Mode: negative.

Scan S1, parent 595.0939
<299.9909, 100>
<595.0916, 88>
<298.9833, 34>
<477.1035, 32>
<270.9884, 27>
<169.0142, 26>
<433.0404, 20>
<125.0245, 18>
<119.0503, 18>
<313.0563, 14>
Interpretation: Fragment formulas: 477.1035 C22H21O12-, 169.0142 C7H5O5-, 125.0245 C6H5O3-. Likely formula C25H24O17 ([M-H]-, ion C25H23O17-). Confidence 0.96. Collision energy 27.5.

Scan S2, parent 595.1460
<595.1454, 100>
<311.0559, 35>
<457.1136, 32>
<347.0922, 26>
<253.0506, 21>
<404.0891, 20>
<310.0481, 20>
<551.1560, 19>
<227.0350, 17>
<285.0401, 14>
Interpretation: Likely formula C30H28O13 ([M-H]-, ion C30H27O13-). Confidence 0.99. Collision energy 27.5.

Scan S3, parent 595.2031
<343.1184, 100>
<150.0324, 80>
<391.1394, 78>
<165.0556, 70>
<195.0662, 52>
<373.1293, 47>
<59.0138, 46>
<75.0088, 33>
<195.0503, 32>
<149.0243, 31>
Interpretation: Likely formula C28H36O14 ([M-H]-, ion C28H35O14-). Confidence 0.99. Collision energy 27.5.

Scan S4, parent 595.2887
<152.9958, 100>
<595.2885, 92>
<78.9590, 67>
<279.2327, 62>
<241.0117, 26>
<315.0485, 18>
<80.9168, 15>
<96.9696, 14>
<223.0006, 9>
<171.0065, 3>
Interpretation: Main product ions: 152.9958 C3H6O5P-, 78.9590 O3P-. Lipid: LPI 18:2 (C27H49O12P, [M-H]-). Collision energy 27.5.

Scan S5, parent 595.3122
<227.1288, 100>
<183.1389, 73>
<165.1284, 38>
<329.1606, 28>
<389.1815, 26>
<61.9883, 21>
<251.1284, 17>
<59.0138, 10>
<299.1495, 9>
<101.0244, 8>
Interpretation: Peaks explained: 329.1606 C16H25O7-, 227.1288 C12H19O4-, 183.1389 C11H19O2-, 165.1284 C11H17O-. Best ion formula, uncertain: C31H47O11-. Confidence 0.80. Collision energy 27.5.

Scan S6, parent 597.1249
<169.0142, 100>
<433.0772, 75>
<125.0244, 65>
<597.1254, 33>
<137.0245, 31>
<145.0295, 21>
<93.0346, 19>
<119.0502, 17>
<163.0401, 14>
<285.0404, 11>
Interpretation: Peaks explained: 433.0772 C20H17O11-, 169.0142 C7H5O5-, 137.0245 C7H5O3-, 125.0244 C6H5O3-. Likely formula C29H26O14 ([M-H]-, ion C29H25O14-). Confidence 1.00. Collision energy 27.5.

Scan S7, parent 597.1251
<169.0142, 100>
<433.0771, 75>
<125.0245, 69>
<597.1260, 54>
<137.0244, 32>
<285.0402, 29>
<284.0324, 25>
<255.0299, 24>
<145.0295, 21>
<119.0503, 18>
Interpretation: Main product ions: 433.0771 C20H17O11-, 169.0142 C7H5O5-, 137.0244 C7H5O3-, 125.0245 C6H5O3-. Likely formula C29H26O14 ([M-H]-, ion C29H25O14-). Class: Tannins. Confidence 1.00. Collision energy 27.5.

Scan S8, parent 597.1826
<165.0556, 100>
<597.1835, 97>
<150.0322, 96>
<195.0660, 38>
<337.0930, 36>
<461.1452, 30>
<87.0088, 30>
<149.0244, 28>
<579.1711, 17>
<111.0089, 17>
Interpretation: Assigned ions: 195.0660 C10H11O4-, 165.0556 C9H9O3-. Ion formula C27H33O15-; adduct and structure open. Confidence 0.95. Collision energy 27.5.

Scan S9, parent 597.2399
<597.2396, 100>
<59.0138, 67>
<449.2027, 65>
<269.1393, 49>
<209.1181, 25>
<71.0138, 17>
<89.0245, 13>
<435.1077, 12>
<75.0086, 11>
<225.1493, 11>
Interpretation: Assigned ions: 449.2027 C20H33O11-, 269.1393 C14H21O5-, 209.1181 C12H17O3-, 89.0245 C3H5O3-, 71.0138 C3H3O2-, 59.0138 C2H3O2-. Likely formula C25H42O16 ([M-H]-, ion C25H41O16-). Confidence 0.98. Collision energy 27.5.

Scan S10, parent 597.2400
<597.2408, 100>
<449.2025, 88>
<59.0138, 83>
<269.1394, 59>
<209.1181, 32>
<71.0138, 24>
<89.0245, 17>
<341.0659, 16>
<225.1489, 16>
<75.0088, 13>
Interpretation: Assigned ions: 449.2025 C20H33O11-, 269.1394 C14H21O5-, 209.1181 C12H17O3-, 59.0138 C2H3O2-. Likely formula C25H42O16 ([M-H]-, ion C25H41O16-). Confidence 0.98. Collision energy 27.5.

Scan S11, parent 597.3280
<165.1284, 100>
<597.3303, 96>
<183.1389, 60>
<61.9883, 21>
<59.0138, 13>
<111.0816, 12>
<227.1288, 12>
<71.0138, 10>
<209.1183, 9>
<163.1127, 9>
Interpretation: Fragments: 183.1389 C11H19O2-, 165.1284 C11H17O-, 111.0816 C7H11O-, 59.0138 C2H3O2-. Formula only (level 4): ion C31H49O11-; adduct uncertain. Collision energy 27.5.

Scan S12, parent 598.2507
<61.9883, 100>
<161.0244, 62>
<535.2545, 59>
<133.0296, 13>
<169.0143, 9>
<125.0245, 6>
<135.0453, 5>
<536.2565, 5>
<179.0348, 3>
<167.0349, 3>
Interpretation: Peaks explained: 169.0143 C7H5O5-, 161.0244 C9H5O3-, 133.0296 C8H5O2-. Level 4: C28H40NO13-. Collision energy 27.5.

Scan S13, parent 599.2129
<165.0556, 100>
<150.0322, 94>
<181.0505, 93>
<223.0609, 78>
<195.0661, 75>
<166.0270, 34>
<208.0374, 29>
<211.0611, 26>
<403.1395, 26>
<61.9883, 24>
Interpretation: Main product ions: 181.0505 C9H9O4-, 165.0556 C9H9O3-. Ion formula C31H35O12-; adduct and structure open. Class: Furanoid lignans. Confidence 1.00. Collision energy 27.5.

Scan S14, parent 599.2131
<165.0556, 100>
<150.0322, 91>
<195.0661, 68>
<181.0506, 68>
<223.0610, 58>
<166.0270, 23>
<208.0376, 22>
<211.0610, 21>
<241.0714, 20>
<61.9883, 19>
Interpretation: Assigned ions: 223.0610 C11H11O5-, 195.0661 C10H11O4-, 181.0506 C9H9O4-, 165.0556 C9H9O3-. Ion formula C31H35O12-; adduct and structure open. Class: Furanoid lignans. Confidence 1.00. Collision energy 27.5.

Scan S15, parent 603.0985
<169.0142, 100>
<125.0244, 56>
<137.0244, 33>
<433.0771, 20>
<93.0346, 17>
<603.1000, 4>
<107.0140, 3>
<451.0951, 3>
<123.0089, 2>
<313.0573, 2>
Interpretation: Fragment formulas: 433.0771 C20H17O11-, 313.0573 C13H13O9-, 169.0142 C7H5O5-, 137.0244 C7H5O3-, 125.0244 C6H5O3-, 93.0346 C6H5O-. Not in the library, but it fragments like 1,2,6-Trigalloylglucose (O=C(OCC1OC(OC(=O)c2cc(O)c(O)c(O)c2)C(OC(=O)c2cc(O)c(O)c(O)c2)C(O)C1O)c1cc(O)c(O)c(O)c1) offset by -31.9898 = -O2. That gives C27H24O16 ([M-H]-). The link is tentative. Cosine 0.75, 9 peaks. Collision energy 27.5.

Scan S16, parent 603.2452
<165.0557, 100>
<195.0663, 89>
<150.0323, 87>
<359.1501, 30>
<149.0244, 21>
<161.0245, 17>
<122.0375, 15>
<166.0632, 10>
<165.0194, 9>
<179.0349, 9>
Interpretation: Main product ions: 359.1501 C20H23O6-, 195.0663 C10H11O4-, 165.0557 C9H9O3-. Likely formula C31H40O12 ([M-H]-, ion C31H39O12-). Confidence 0.96. Collision energy 27.5.
Candidates for C31H40O12 [M-H]-, with the chance of each: COc1cc(C(O)C(CO)Oc2ccc(C(O)C(CO)Oc3c(OC)cc(CCCO)cc3OC)cc2OC)ccc1O (18%); COc1cc(C(O)C(CO)Oc2c(OC)cc(C(O)C(CO)Oc3ccc(CCCO)cc3OC)cc2OC)ccc1O (in silico) (11%); something else (71%)

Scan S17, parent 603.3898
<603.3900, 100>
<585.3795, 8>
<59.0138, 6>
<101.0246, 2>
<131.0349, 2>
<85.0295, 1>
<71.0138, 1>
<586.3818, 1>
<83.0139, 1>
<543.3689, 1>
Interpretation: Assigned ions: 585.3795 C35H53O7-, 131.0349 C5H7O4-, 101.0246 C4H5O3-, 85.0295 C4H5O2-, 71.0138 C3H3O2-, 59.0138 C2H3O2-. Ion formula C35H55O8-; adduct and structure open. Confidence 1.00. Collision energy 27.5.

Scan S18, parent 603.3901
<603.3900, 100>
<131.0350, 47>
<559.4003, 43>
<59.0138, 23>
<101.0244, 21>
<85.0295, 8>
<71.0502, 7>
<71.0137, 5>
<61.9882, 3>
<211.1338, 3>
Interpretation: Main product ions: 559.4003 C34H55O6-, 131.0350 C5H7O4-, 101.0244 C4H5O3-, 85.0295 C4H5O2-, 71.0502 C4H7O-, 59.0138 C2H3O2-. Ion formula C35H55O8-; adduct and structure open. Confidence 1.00. Collision energy 27.5.

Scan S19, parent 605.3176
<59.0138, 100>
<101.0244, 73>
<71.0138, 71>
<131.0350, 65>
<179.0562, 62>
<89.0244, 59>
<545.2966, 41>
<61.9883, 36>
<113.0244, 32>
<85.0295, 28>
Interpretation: Peaks explained: 179.0562 C6H11O6-, 131.0350 C5H7O4-, 101.0244 C4H5O3-, 89.0244 C3H5O3-, 71.0138 C3H3O2-, 59.0138 C2H3O2-. Ion formula C29H49O13-; adduct and structure open. Confidence 0.96. Collision energy 27.5.

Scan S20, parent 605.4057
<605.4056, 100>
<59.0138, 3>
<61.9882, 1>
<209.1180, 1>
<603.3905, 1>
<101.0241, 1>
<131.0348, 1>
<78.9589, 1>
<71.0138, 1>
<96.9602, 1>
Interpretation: Fragment formulas: 209.1180 C12H17O3-, 59.0138 C2H3O2-. Ion formula C35H57O8-; adduct and structure open. Confidence 0.98. Collision energy 27.5.

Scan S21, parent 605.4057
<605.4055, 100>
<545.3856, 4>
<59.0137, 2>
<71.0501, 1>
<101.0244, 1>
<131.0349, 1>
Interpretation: Fragments: 545.3856 C33H53O6-, 59.0137 C2H3O2-. Ion formula C35H57O8-; adduct and structure open. Confidence 0.99. Collision energy 27.5.

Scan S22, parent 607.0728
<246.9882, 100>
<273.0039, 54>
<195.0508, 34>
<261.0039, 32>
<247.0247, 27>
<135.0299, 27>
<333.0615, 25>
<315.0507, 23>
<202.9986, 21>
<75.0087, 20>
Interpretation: Fragment formulas: 315.0507 C16H11O7-, 247.0247 C12H7O6-. C29H19O15- fits the precursor and fragments; [M-H]- of C29H20O15. Structure not assigned. Collision energy 27.5.

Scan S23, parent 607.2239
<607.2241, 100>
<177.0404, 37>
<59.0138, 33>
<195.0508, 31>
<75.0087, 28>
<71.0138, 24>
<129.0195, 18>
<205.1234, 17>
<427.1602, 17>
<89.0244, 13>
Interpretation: Assigned ions: 177.0404 C6H9O6-, 59.0138 C2H3O2-. Likely formula C26H40O16 ([M-H]-, ion C26H39O16-). Confidence 0.99. Collision energy 27.5.

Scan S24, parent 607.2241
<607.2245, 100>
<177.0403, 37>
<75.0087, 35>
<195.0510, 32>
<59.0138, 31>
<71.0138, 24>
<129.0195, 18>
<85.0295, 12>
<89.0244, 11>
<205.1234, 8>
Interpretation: Fragment formulas: 177.0403 C6H9O6-, 75.0087 C2H3O3-. Likely formula C26H40O16 ([M-H]-, ion C26H39O16-). Confidence 0.99. Collision energy 27.5.

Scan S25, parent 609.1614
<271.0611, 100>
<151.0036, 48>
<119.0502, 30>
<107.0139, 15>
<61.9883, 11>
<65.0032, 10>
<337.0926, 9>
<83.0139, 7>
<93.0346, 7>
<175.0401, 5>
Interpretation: Assigned ions: 271.0611 C15H11O5-, 119.0502 C8H7O-, 65.0032 C4HO-. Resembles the [M-H]- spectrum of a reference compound (O=C(C=Cc1ccc(O)cc1)OC1C(Oc2cc(O)c3c(c2)OC(c2ccc(O)cc2)CC3=O)OC(CO)C(O)C1O, m/z 579.1508); the precursor differs by +CH2O. Likely C31H30O13, observed as [M-H]-. The link is tentative. Collision energy 27.5.

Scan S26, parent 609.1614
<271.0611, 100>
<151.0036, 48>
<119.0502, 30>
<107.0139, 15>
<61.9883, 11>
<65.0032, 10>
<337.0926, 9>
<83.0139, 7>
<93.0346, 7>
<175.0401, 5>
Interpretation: Fragments: 271.0611 C15H11O5-, 119.0502 C8H7O-. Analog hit: a known compound | O=C(C=Cc1ccc(O)cc1)OC1C(Oc2cc(O)c3c(c2)OC(c2ccc(O)cc2)CC3=O)OC(CO)C(O)C1O | [M-H]- | delta +30.0106 | +CH2O. That gives C31H30O13 ([M-H]-). The link is tentative. Collision energy 27.5.

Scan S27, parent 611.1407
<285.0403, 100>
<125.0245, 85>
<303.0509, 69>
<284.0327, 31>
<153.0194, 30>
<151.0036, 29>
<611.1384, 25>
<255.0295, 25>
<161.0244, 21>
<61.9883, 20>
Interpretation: Peaks explained: 303.0509 C15H11O7-, 285.0403 C15H9O6-, 153.0194 C7H5O4-, 125.0245 C6H5O3-. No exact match. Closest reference: Taxifolin 7-O-rhamnoside, CC1OC(Oc2cc(O)c3c(c2)OC(c2ccc(O)c(O)c2)C(O)C3=O)C(O)C(O)C1O ([M-H]- 449.1089), shifted by +162.0317 (+C9H6O3). So [M-H]- of C30H28O14. The scaffold is a hypothesis. Collision energy 27.5.

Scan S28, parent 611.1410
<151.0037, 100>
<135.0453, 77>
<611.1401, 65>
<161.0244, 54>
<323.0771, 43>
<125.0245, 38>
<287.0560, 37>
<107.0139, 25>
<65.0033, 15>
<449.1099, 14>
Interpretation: Fragments: 323.0771 C15H15O8-, 161.0244 C9H5O3-, 135.0453 C8H7O2-, 125.0245 C6H5O3-. Ion formula C30H27O14-; adduct and structure open. Class: Flavonoids. Confidence 1.00. Collision energy 27.5.

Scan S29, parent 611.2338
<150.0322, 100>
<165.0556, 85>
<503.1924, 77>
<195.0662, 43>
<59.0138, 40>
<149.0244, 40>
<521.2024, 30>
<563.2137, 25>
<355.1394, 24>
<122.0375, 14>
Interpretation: Main product ions: 503.1924 C26H31O10-, 165.0556 C9H9O3-. Likely formula C29H40O14 ([M-H]-, ion C29H39O14-). Confidence 0.99. Collision energy 27.5.

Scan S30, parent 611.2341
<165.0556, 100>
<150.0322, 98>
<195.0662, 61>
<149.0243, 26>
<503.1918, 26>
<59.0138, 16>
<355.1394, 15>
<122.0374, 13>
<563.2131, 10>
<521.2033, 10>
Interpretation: Peaks explained: 503.1918 C26H31O10-, 195.0662 C10H11O4-, 165.0556 C9H9O3-, 149.0243 C8H5O3-. Likely formula C29H40O14 ([M-H]-, ion C29H39O14-). Confidence 0.98. Collision energy 27.5.

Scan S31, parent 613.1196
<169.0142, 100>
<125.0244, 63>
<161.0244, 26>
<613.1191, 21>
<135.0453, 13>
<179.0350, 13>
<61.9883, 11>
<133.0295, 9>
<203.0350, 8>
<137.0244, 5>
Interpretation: Assigned ions: 169.0142 C7H5O5-, 161.0244 C9H5O3-, 125.0244 C6H5O3-. Ion formula C29H25O15-; adduct and structure open. Confidence 1.00. Collision energy 27.5.

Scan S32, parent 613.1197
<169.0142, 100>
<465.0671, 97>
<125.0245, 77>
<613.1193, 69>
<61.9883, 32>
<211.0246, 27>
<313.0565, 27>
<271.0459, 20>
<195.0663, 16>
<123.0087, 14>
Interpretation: Assigned ions: 465.0671 C20H17O13-, 313.0565 C13H13O9-, 271.0459 C11H11O8-, 211.0246 C9H7O6-, 169.0142 C7H5O5-, 125.0245 C6H5O3-. Ion formula C29H25O15-; adduct and structure open. Confidence 1.00. Collision energy 27.5.

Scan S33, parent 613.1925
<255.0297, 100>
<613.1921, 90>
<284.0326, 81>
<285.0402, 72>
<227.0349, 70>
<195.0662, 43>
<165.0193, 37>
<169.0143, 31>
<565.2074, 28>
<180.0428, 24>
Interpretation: Main product ions: 285.0402 C15H9O6-, 227.0349 C13H7O4-, 195.0662 C10H11O4-. Best ion formula, uncertain: C31H33O13-. Confidence 0.83. Collision energy 27.5.

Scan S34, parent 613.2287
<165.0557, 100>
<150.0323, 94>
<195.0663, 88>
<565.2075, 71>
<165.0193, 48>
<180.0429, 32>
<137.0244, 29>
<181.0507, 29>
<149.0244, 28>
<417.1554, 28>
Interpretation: Fragments: 195.0663 C10H11O4-, 165.0557 C9H9O3-. Ion formula C32H37O12-; adduct and structure open. Confidence 1.00. Collision energy 27.5.

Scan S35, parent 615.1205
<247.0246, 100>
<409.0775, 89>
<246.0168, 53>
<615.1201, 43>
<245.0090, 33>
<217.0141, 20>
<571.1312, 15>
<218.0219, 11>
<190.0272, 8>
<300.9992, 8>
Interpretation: Peaks explained: 571.1312 C24H27O16-, 409.0775 C18H17O11-, 247.0246 C12H7O6-. Likely formula C25H28O18 ([M-H]-, ion C25H27O18-). Confidence 0.96. Collision energy 27.5.

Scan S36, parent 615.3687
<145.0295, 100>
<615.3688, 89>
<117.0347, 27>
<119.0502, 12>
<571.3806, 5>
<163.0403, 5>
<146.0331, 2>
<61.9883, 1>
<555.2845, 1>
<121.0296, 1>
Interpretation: Fragments: 145.0295 C9H5O2-, 117.0347 C8H5O-. Likely formula C39H52O6 ([M-H]-, ion C39H51O6-). Confidence 0.99. Collision energy 27.5.

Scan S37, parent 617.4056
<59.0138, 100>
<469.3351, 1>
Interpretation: Ion formula C36H57O8-; adduct and structure open. Confidence 0.92. Collision energy 27.5.

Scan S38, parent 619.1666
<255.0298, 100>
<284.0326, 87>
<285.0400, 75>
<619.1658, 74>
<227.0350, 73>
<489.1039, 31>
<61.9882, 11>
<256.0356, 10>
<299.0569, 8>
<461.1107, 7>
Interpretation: Peaks explained: 489.1039 C23H21O12-, 299.0569 C16H11O6-, 285.0400 C15H9O6-, 227.0350 C13H7O4-. Ion formula C29H31O15-; adduct and structure open. Confidence 1.00. Collision energy 27.5.

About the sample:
Study organism: Rosa multiflora
Acquired on: Q Exactive
Title: Reference metabolome of Rosa multiflora, several tissues, redundant spectra removed
